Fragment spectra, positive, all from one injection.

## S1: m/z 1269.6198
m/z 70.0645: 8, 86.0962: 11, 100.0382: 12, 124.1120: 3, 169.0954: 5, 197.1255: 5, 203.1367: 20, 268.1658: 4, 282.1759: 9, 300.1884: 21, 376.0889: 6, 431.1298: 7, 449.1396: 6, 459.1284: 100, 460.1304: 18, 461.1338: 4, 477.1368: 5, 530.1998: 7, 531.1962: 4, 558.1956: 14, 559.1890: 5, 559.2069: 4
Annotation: Level 3: C62H84N12O17 | [M+H]+ | Actinomycin X2 or isomer | Cc1c2oc3c(C)ccc(C(=O)NC4C(=O)NC(C(C)C)C(=O)N5CCCC5C(=O)N(C)CC(=O)N(C)C(C(C)C)C(=O)OC4C)c3nc-2c(C(=O)NC2C(=O)NC(C(C)C)C(=O)N3CC(=O)CC3C(=O)N(C)CC(=O)N(C)C(C(C)C)C(=O)OC2C)c(N)c1=O. Belongs to Peptidomimetics. It comes off at 143 s.
Peaks:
  100.0382 C4H6NO2+
  124.1120 C8H14N+
  268.1658 C13H22N3O3+

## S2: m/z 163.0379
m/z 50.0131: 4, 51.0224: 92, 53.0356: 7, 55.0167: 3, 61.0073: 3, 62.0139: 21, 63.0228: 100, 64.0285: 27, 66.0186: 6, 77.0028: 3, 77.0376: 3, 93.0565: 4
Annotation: Best ion formula, uncertain: C9H7O3+. It comes off at 58 s.
Peaks:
  51.0224 C4H3+
  63.0228 C5H3+

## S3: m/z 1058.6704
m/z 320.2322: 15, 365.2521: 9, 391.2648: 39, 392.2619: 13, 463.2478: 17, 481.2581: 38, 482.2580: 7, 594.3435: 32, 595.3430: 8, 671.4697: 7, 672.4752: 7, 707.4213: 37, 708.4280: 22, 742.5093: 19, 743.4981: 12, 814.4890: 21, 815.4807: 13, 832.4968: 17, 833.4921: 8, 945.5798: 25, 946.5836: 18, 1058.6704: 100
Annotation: C53H93N7NaO13+; most likely C53H93N7O13 as [M+Na]+. No structure assigned. Likely class: Peptidomimetics. It comes off at 170 s.

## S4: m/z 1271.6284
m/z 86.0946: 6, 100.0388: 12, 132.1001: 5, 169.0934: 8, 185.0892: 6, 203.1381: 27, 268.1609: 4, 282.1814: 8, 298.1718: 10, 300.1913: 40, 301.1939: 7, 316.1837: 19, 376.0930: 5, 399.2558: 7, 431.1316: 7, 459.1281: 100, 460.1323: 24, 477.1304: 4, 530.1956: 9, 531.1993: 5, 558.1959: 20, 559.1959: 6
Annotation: The ion is C62H87N12O17+. Likely class: Peptidomimetics. It comes off at 131 s.
Peaks:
  86.0946 C5H12N+
  100.0388 C4H6NO2+
  203.1381 C9H19N2O3+

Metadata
Organism: Antarctic bacteria
MS platform: Agilent QTOF
Data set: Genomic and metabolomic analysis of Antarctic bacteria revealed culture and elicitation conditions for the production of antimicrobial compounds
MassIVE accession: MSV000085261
